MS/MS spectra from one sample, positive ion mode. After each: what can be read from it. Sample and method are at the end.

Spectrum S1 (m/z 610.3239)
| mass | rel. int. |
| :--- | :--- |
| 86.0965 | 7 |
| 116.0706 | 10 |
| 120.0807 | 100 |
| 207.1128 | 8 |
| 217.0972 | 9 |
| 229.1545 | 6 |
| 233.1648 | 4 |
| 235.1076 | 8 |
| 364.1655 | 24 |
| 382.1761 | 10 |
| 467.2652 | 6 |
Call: Ion C32H44N5O7+, likely [M+H]+ of C32H43N5O7; structure open. Class: Polypeptides. RT 3.2 min.
Peak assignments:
  467.2652 C26H35N4O4+
  382.1761 C21H24N3O4+
  364.1655 C21H22N3O3+
  235.1076 C12H15N2O3+
  233.1648 C14H21N2O+
  229.1545 C11H21N2O3+
  217.0972 C12H13N2O2+
  207.1128 C11H15N2O2+
  120.0807 C8H10N+
  116.0706 C5H10NO2+
  86.0965 C5H12N+
Structure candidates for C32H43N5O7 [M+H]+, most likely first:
  14% CC(C)CC(NC(=O)C(Cc1ccccc1)NC(=O)C(CO)NC(=O)C(N)Cc1ccccc1)C(=O)N1CCCC1C(=O)O (in silico)
  10% CCC(C)C(NC(=O)C(Cc1ccccc1)NC(=O)C(CO)NC(=O)C(N)Cc1ccccc1)C(=O)N1CCCC1C(=O)O (in silico)
  76% not listed

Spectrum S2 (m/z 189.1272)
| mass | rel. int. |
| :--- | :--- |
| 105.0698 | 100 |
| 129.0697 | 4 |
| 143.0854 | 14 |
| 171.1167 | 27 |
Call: The ion is C13H17O+. RT 3.6 min.
Peak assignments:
  171.1167 C13H15+
  143.0854 C11H11+
  129.0697 C10H9+
  105.0698 C8H9+

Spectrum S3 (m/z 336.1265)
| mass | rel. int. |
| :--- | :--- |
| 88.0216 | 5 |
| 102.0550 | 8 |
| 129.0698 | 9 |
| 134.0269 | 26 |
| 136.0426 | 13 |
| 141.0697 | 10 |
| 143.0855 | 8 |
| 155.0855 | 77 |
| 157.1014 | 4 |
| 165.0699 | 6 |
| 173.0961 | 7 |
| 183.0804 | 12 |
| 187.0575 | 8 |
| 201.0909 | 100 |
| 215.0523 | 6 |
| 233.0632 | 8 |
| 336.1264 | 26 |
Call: The ion is C17H22NO4S+. RT 3.0 min.
Peak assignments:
  336.1264 C17H22NO4S+ (precursor)
  233.0632 C13H13O2S+
  215.0523 C13H11OS+
  201.0909 C13H13O2+
  187.0575 C12H11S+
  183.0804 C13H11O+
  173.0961 C12H13O+
  165.0699 C13H9+
  157.1014 C12H13+
  155.0855 C12H11+
  143.0855 C11H11+
  141.0697 C11H9+
  136.0426 C4H10NO2S+
  134.0269 C4H8NO2S+
  129.0698 C10H9+
  102.0550 C4H8NO2+
  88.0216 C3H6NS+

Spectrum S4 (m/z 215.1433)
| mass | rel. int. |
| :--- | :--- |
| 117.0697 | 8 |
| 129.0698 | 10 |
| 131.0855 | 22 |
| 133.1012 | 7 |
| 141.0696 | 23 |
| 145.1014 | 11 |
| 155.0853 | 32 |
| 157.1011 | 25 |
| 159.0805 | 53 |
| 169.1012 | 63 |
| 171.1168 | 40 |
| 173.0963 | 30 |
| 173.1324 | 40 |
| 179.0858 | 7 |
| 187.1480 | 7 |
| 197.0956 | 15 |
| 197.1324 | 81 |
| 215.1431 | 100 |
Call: The ion is C15H19O+. RT 3.7 min.
Peak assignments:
  215.1431 C15H19O+ (precursor)
  197.1324 C15H17+
  187.1480 C14H19+
  173.1324 C13H17+
  173.0963 C12H13O+
  171.1168 C13H15+
  169.1012 C13H13+
  159.0805 C11H11O+
  157.1011 C12H13+
  155.0853 C12H11+
  145.1014 C11H13+
  141.0696 C11H9+
  133.1012 C10H13+
  131.0855 C10H11+
  129.0698 C10H9+
  117.0697 C9H9+

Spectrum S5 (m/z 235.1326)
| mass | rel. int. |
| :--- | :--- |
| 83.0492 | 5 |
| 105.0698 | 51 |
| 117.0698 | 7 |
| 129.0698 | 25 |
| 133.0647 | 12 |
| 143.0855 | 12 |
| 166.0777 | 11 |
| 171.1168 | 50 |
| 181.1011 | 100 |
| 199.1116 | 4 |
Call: The ion is C14H19O3+. RT 3.6 min.
Peak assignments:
  199.1116 C14H15O+
  181.1011 C14H13+
  171.1168 C13H15+
  166.0777 C13H10+•
  143.0855 C11H11+
  133.0647 C9H9O+
  129.0698 C10H9+
  117.0698 C9H9+
  105.0698 C8H9+
  83.0492 C5H7O+

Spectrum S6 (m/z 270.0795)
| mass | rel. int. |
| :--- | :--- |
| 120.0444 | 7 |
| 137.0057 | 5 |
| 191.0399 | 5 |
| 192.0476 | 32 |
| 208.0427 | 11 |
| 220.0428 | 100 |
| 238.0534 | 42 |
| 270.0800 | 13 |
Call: Ion C12H16NO4S+, likely [M+H]+ of C12H15NO4S; structure open. RT 3.0 min.
Peak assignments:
  270.0800 C12H16NO4S+ (precursor)
  238.0534 C11H12NO3S+
  220.0428 C11H10NO2S+
  208.0427 C10H10NO2S+
  192.0476 C10H10NOS+
  137.0057 C7H5OS+
  120.0444 C7H6NO+

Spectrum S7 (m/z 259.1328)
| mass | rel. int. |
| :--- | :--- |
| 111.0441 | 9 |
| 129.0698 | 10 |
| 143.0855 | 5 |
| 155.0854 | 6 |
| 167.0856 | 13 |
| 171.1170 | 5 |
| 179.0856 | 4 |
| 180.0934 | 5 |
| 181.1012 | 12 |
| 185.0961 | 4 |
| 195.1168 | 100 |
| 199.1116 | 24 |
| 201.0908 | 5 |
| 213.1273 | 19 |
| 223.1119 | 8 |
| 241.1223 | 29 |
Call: Level 3: related to the [M+H-H2O]+ ion of 4-hydroxy-6-(hydroxymethyl)-10-methyl-3-methylidene-3a,4,5,8,9,11a-hexahydrocyclodeca[b]furan-2-one, C=C1C(=O)OC2C=C(C)CCC=C(CO)CC(O)C12, with +C (+12.0000 Da). Ion formula C16H19O3+. The formula is firmer than the structure. RT 3.6 min.
Peak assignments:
  241.1223 C16H17O2+
  223.1119 C16H15O+
  213.1273 C15H17O+
  195.1168 C15H15+
  181.1012 C14H13+
  171.1170 C13H15+
  167.0856 C13H11+
  155.0854 C12H11+
  143.0855 C11H11+
  129.0698 C10H9+

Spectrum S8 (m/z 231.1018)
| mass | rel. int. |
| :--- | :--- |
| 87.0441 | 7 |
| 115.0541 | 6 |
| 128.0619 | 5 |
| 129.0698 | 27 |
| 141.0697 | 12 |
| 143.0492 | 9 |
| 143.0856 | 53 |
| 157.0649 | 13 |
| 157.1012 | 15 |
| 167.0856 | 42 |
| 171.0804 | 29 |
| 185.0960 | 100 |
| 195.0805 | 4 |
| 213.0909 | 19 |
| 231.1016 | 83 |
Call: The ion is C14H15O3+. RT 3.1 min.
Peak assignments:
  231.1016 C14H15O3+ (precursor)
  213.0909 C14H13O2+
  195.0805 C14H11O+
  185.0960 C13H13O+
  171.0804 C12H11O+
  167.0856 C13H11+
  157.1012 C12H13+
  157.0649 C11H9O+
  143.0856 C11H11+
  143.0492 C10H7O+
  141.0697 C11H9+
  129.0698 C10H9+
  115.0541 C9H7+
  87.0441 C4H7O2+

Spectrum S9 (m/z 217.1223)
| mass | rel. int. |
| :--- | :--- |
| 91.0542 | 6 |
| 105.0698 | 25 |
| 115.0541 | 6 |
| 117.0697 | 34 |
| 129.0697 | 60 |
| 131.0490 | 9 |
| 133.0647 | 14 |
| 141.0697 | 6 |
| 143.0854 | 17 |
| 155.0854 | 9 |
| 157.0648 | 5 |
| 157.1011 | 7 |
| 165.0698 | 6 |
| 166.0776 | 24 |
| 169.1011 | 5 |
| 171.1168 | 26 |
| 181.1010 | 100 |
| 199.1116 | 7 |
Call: The ion is C14H17O2+. RT 3.6 min.
Peak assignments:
  199.1116 C14H15O+
  181.1010 C14H13+
  171.1168 C13H15+
  169.1011 C13H13+
  166.0776 C13H10+•
  165.0698 C13H9+
  157.1011 C12H13+
  157.0648 C11H9O+
  155.0854 C12H11+
  143.0854 C11H11+
  141.0697 C11H9+
  133.0647 C9H9O+
  131.0490 C9H7O+
  129.0697 C10H9+
  117.0697 C9H9+
  115.0541 C9H7+
  105.0698 C8H9+
  91.0542 C7H7+

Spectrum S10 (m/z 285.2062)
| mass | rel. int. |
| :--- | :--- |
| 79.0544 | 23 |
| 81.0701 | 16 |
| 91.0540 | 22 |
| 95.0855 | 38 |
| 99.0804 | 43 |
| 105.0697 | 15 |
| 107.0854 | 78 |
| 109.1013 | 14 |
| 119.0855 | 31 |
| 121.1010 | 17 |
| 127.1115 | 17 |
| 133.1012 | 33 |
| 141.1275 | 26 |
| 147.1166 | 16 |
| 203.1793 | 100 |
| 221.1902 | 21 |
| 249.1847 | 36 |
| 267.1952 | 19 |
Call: Ion C16H29O4+, likely [M+H]+ of C16H28O4; structure open. RT 3.7 min.
Peak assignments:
  267.1952 C16H27O3+
  249.1847 C16H25O2+
  221.1902 C15H25O+
  203.1793 C15H23+
  147.1166 C11H15+
  141.1275 C9H17O+
  133.1012 C10H13+
  127.1115 C8H15O+
  121.1010 C9H13+
  119.0855 C9H11+
  109.1013 C8H13+
  107.0854 C8H11+
  105.0697 C8H9+
  99.0804 C6H11O+
  95.0855 C7H11+
  91.0540 C7H7+
  81.0701 C6H9+
  79.0544 C6H7+

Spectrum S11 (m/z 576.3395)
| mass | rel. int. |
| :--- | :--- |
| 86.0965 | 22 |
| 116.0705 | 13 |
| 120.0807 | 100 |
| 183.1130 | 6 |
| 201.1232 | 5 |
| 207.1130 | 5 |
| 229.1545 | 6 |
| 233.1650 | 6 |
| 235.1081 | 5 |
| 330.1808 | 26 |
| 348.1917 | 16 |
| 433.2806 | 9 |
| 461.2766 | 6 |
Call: Ion C29H46N5O7+, likely [M+H]+ of C29H45N5O7; structure open. RT 3.0 min.
Peak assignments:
  461.2766 C24H37N4O5+
  433.2806 C23H37N4O4+
  348.1917 C18H26N3O4+
  330.1808 C18H24N3O3+
  235.1081 C12H15N2O3+
  233.1650 C14H21N2O+
  229.1545 C11H21N2O3+
  207.1130 C11H15N2O2+
  201.1232 C9H17N2O3+
  183.1130 C9H15N2O2+
  120.0807 C8H10N+
  116.0705 C5H10NO2+
  86.0965 C5H12N+
Structure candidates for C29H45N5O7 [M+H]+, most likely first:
  6% CCC(C)C(NC(=O)C(CC(C)C)NC(=O)C(CO)NC(=O)C(N)Cc1ccccc1)C(=O)N1CCCC1C(=O)O (in silico)
  4% CCC(C)C(NC(=O)C(N)Cc1ccccc1)C(=O)NC(CO)C(=O)NC(C(=O)N1CCCC1C(=O)O)C(C)CC (in silico)
  90% not listed

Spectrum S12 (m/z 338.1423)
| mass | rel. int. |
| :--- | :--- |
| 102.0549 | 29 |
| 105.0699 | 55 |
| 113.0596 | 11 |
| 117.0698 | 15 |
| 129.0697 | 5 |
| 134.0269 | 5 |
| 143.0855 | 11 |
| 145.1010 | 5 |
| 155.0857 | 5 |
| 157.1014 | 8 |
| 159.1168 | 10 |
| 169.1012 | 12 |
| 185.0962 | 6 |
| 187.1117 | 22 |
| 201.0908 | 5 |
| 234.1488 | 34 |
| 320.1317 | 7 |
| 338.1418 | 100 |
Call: The ion is C17H24NO4S+. RT 3.0 min.
Peak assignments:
  338.1418 C17H24NO4S+ (precursor)
  320.1317 C17H22NO3S+
  234.1488 C14H20NO2+
  201.0908 C13H13O2+
  187.1117 C13H15O+
  185.0962 C13H13O+
  169.1012 C13H13+
  159.1168 C12H15+
  157.1014 C12H13+
  155.0857 C12H11+
  145.1010 C11H13+
  143.0855 C11H11+
  134.0269 C4H8NO2S+
  129.0697 C10H9+
  117.0698 C9H9+
  113.0596 C6H9O2+
  105.0699 C8H9+
  102.0549 C4H8NO2+

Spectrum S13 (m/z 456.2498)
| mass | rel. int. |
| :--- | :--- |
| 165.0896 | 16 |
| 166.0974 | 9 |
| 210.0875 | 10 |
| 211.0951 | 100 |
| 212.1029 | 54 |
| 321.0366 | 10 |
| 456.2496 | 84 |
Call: Ion formula probably C25H34N3O5+. RT 3.5 min.
Peak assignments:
  456.2496 C25H34N3O5+ (precursor)
  212.1029 C9H14N3O3+
  211.0951 C9H13N3O3+•
  210.0875 C9H12N3O3+
  166.0974 C8H12N3O+
  165.0896 C8H11N3O+•

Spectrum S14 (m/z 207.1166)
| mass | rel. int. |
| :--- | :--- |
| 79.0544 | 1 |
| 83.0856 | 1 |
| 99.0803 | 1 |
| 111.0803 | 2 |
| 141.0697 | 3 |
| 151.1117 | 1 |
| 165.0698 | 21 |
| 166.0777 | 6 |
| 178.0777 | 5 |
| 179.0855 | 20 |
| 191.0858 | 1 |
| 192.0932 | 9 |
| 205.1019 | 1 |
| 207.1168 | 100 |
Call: The ion is C16H15+. RT 3.6 min.
Peak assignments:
  207.1168 C16H15+ (precursor)
  192.0932 C15H12+•
  191.0858 C15H11+
  179.0855 C14H11+
  178.0777 C14H10+•
  166.0777 C13H10+•
  165.0698 C13H9+
  141.0697 C11H9+
  79.0544 C6H7+

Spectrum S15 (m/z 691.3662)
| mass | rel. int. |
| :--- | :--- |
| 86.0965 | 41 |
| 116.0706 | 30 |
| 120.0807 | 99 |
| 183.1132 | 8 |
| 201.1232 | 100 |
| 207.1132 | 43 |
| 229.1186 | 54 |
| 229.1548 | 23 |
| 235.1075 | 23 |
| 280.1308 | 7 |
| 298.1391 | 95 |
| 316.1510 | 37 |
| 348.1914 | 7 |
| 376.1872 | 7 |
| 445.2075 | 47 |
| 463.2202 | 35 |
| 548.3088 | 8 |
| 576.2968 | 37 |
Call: Ion C33H51N6O10+, likely [M+H]+ of C33H50N6O10; structure open. RT 3.1 min.
Peak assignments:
  548.3088 C27H42N5O7+
  376.1872 C19H26N3O5+
  348.1914 C18H26N3O4+
  316.1510 C13H22N3O6+
  298.1391 C13H20N3O5+
  235.1075 C12H15N2O3+
  229.1548 C11H21N2O3+
  207.1132 C11H15N2O2+
  201.1232 C9H17N2O3+
  183.1132 C9H15N2O2+
  120.0807 C8H10N+
  116.0706 C5H10NO2+
  86.0965 C5H12N+

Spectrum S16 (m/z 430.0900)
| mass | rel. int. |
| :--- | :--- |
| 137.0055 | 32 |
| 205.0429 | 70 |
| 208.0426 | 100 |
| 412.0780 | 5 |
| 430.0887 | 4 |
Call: Ion C20H20N3O4S2+, likely [M+H]+ of C20H19N3O4S2; structure open. RT 3.5 min.
Peak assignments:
  430.0887 C20H20N3O4S2+ (precursor)
  412.0780 C20H18N3O3S2+
  208.0426 C10H10NO2S+
  205.0429 C10H9N2OS+
  137.0055 C7H5OS+

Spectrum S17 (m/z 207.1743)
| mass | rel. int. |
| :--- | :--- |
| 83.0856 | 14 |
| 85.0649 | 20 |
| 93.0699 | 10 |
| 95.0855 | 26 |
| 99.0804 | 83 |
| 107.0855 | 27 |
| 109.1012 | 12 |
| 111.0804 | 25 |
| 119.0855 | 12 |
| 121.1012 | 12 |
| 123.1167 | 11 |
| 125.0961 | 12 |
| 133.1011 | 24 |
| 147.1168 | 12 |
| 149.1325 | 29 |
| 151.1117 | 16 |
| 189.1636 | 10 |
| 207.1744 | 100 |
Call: Ion C14H23O+, likely [M+H]+ of C14H22O; structure open. RT 3.5 min.
Peak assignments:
  207.1744 C14H23O+ (precursor)
  189.1636 C14H21+
  151.1117 C10H15O+
  149.1325 C11H17+
  147.1168 C11H15+
  133.1011 C10H13+
  125.0961 C8H13O+
  123.1167 C9H15+
  121.1012 C9H13+
  119.0855 C9H11+
  111.0804 C7H11O+
  109.1012 C8H13+
  107.0855 C8H11+
  99.0804 C6H11O+
  95.0855 C7H11+
  93.0699 C7H9+
  85.0649 C5H9O+
  83.0856 C6H11+

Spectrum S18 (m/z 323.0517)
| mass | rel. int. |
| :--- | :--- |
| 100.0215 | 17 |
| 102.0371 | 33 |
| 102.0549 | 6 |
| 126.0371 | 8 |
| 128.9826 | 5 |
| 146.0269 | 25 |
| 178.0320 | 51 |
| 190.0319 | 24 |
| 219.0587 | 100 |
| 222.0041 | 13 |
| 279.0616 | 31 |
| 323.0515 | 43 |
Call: The ion is C14H15N2O3S2+. RT 3.5 min.
Peak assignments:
  323.0515 C14H15N2O3S2+ (precursor)
  279.0616 C13H15N2OS2+
  222.0041 C10H8NOS2+
  219.0587 C11H11N2OS+
  190.0319 C10H8NOS+
  178.0320 C9H8NOS+
  146.0269 C5H8NO2S+
  128.9826 C5H5S2+
  126.0371 C6H8NS+
  102.0549 C4H8NO2+
  102.0371 C4H8NS+
  100.0215 C4H6NS+

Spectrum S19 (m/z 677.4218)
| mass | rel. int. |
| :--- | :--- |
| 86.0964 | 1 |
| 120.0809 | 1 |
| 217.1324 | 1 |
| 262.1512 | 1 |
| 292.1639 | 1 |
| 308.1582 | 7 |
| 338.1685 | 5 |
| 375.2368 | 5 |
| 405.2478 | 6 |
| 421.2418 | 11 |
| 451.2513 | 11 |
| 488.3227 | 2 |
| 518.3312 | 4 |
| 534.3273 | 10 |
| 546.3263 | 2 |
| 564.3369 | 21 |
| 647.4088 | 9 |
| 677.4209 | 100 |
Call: Ion C32H58N6NaO8+, likely [M+Na]+ of C32H58N6O8; structure open. This ion alone may not settle the call. RT 3.3 min.
Peak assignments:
  677.4209 C32H58N6NaO8+ (precursor)
  647.4088 C31H56N6NaO7+
  546.3263 C26H45N5NaO6+
  308.1582 C13H23N3NaO4+
  120.0809 C8H10N+
  86.0964 C5H12N+

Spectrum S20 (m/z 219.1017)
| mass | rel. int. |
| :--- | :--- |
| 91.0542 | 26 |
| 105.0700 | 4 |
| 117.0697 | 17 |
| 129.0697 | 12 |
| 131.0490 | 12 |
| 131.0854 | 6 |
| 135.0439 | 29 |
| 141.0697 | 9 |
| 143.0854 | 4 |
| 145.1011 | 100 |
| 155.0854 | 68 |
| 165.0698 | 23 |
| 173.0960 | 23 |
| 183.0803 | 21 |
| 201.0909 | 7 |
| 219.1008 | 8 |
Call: The ion is C13H15O3+. RT 3.7 min.
Peak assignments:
  219.1008 C13H15O3+ (precursor)
  201.0909 C13H13O2+
  183.0803 C13H11O+
  173.0960 C12H13O+
  165.0698 C13H9+
  155.0854 C12H11+
  145.1011 C11H13+
  143.0854 C11H11+
  141.0697 C11H9+
  135.0439 C8H7O2+
  131.0854 C10H11+
  131.0490 C9H7O+
  129.0697 C10H9+
  117.0697 C9H9+
  105.0700 C8H9+
  91.0542 C7H7+

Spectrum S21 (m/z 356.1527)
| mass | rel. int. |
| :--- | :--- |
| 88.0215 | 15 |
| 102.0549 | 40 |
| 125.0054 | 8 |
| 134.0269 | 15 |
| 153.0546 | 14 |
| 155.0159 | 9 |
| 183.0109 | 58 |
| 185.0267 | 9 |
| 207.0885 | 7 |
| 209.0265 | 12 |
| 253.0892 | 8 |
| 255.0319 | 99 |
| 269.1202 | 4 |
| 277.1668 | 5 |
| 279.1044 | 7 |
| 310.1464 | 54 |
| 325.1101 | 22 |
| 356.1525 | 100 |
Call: The ion is C17H26NO5S+. RT 3.5 min.
Peak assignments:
  356.1525 C17H26NO5S+ (precursor)
  325.1101 C16H21O5S+
  310.1464 C16H24NO3S+
  279.1044 C15H19O3S+
  269.1202 C14H21O3S+
  255.0319 C11H11O5S+
  253.0892 C13H17O3S+
  209.0265 C10H9O3S+
  185.0267 C8H9O3S+
  183.0109 C8H7O3S+
  155.0159 C7H7O2S+
  153.0546 C8H9O3+
  134.0269 C4H8NO2S+
  125.0054 C6H5OS+
  102.0549 C4H8NO2+
  88.0215 C3H6NS+

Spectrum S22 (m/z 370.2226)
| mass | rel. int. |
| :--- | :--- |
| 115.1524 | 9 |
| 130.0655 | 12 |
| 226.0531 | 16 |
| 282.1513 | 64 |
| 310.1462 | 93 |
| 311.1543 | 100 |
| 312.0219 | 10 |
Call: No confident match or formula. RT 3.2 min.

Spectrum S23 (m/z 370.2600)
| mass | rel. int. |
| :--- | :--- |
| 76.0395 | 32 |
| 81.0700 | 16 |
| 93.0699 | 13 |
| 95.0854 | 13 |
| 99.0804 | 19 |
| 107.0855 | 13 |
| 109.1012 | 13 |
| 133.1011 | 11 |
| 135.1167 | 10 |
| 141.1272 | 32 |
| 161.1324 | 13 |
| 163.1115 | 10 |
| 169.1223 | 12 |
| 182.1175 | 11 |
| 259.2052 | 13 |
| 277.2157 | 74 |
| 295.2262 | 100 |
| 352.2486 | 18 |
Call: Ion C20H36NO5+, likely [M+H]+ of C20H35NO5; structure open. Class: Carboxylic acids and derivatives. RT 3.7 min.
Peak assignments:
  352.2486 C20H34NO4+
  295.2262 C18H31O3+
  277.2157 C18H29O2+
  259.2052 C18H27O+
  182.1175 C10H16NO2+
  169.1223 C10H17O2+
  163.1115 C11H15O+
  161.1324 C12H17+
  141.1272 C9H17O+
  135.1167 C10H15+
  133.1011 C10H13+
  109.1012 C8H13+
  107.0855 C8H11+
  99.0804 C6H11O+
  95.0854 C7H11+
  93.0699 C7H9+
  81.0700 C6H9+
  76.0395 C2H6NO2+

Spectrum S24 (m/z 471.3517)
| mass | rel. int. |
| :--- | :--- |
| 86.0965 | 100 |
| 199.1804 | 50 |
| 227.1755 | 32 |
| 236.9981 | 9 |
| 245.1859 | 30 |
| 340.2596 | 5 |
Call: Ion C24H47N4O5+, likely [M+H]+ of C24H46N4O5; structure open. RT 3.2 min.
Peak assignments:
  340.2596 C18H34N3O3+
  245.1859 C12H25N2O3+
  227.1755 C12H23N2O2+
  199.1804 C11H23N2O+
  86.0965 C5H12N+

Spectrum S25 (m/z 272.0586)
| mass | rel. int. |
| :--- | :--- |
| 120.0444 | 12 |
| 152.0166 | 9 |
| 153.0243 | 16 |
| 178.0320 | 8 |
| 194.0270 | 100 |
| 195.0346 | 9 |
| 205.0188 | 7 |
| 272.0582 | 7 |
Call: Formula C11H13NO5S ([M+H]+), rings plus double bonds: 6. No structure assigned. RT 3.1 min.
Peak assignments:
  272.0582 C11H14NO5S+ (precursor)
  194.0270 C9H8NO2S+
  178.0320 C9H8NOS+
  153.0243 C7H7NOS+•
  152.0166 C7H6NOS+
  120.0444 C7H6NO+

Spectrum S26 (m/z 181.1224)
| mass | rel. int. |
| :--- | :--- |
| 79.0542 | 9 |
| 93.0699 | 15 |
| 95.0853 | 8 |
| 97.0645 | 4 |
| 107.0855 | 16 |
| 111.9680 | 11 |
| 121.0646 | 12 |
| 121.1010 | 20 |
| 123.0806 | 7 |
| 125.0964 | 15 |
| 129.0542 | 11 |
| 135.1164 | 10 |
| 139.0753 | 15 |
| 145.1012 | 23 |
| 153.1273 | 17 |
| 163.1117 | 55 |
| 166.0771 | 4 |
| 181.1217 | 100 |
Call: [M+H]+ of C11H16O2. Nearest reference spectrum Dihydroactinidiolide, CC1(C)CCCC2(C)OC(=O)C=C12; the fit is partial, so an isomer is as likely. RT 3.0 min.
Peak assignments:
  181.1217 C11H17O2+ (precursor)
  163.1117 C11H15O+
  153.1273 C10H17O+
  145.1012 C11H13+
  139.0753 C8H11O2+
  135.1164 C10H15+
  123.0806 C8H11O+
  121.1010 C9H13+
  121.0646 C8H9O+
  107.0855 C8H11+
  97.0645 C6H9O+
  95.0853 C7H11+
  93.0699 C7H9+
  79.0542 C6H7+

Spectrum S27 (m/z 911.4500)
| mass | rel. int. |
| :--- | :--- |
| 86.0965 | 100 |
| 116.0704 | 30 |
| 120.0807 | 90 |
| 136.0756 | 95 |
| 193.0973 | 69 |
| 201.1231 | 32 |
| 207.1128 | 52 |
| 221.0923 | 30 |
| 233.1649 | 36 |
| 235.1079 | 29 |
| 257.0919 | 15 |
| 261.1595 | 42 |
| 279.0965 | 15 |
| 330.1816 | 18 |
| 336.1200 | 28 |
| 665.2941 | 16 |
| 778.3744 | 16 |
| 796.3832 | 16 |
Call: Ion C44H63N8O13+, likely [M+H]+ of C44H62N8O13; structure open. RT 3.4 min.
Peak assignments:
  778.3744 C39H52N7O10+
  330.1816 C18H24N3O3+
  279.0965 C13H15N2O5+
  261.1595 C15H21N2O2+
  257.0919 C14H13N2O3+
  235.1079 C12H15N2O3+
  233.1649 C14H21N2O+
  221.0923 C11H13N2O3+
  207.1128 C11H15N2O2+
  201.1231 C9H17N2O3+
  193.0973 C10H13N2O2+
  136.0756 C8H10NO+
  120.0807 C8H10N+
  116.0704 C5H10NO2+
  86.0965 C5H12N+

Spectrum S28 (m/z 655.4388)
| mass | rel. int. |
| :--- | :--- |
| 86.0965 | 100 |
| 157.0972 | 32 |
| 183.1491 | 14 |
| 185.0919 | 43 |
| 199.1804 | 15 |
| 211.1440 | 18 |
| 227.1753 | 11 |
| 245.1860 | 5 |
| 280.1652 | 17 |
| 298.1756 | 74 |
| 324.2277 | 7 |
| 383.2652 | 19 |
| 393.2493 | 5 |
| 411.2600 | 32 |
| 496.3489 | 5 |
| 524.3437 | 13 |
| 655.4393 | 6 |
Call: Ion C32H59N6O8+, likely [M+H]+ of C32H58N6O8; structure open. RT 3.3 min.
Peak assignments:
  655.4393 C32H59N6O8+ (precursor)
  524.3437 C26H46N5O6+
  496.3489 C25H46N5O5+
  411.2600 C20H35N4O5+
  324.2277 C17H30N3O3+
  298.1756 C14H24N3O4+
  280.1652 C14H22N3O3+
  245.1860 C12H25N2O3+
  227.1753 C12H23N2O2+
  211.1440 C11H19N2O2+
  199.1804 C11H23N2O+
  185.0919 C8H13N2O3+
  183.1491 C10H19N2O+
  157.0972 C7H13N2O2+
  86.0965 C5H12N+

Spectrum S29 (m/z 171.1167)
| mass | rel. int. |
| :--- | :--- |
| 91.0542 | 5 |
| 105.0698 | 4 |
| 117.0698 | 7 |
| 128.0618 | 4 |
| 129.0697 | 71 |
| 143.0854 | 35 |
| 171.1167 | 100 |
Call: The ion is C13H15+. RT 3.6 min.
Peak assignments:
  171.1167 C13H15+ (precursor)
  143.0854 C11H11+
  129.0697 C10H9+
  117.0698 C9H9+
  105.0698 C8H9+
  91.0542 C7H7+

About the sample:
Organism: Pseudomonas
Acquired on: Q Exactive
Preparation in this study: Crude Pseudomonas extract fractionated by SPE (20-100%) and numbered chromatographic fractions; LC-MS/MS on a Q Exactive.
Study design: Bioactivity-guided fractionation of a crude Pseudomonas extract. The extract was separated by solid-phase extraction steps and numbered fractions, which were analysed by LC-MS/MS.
Fraction: 1
Project: Fractions Pseudomonas
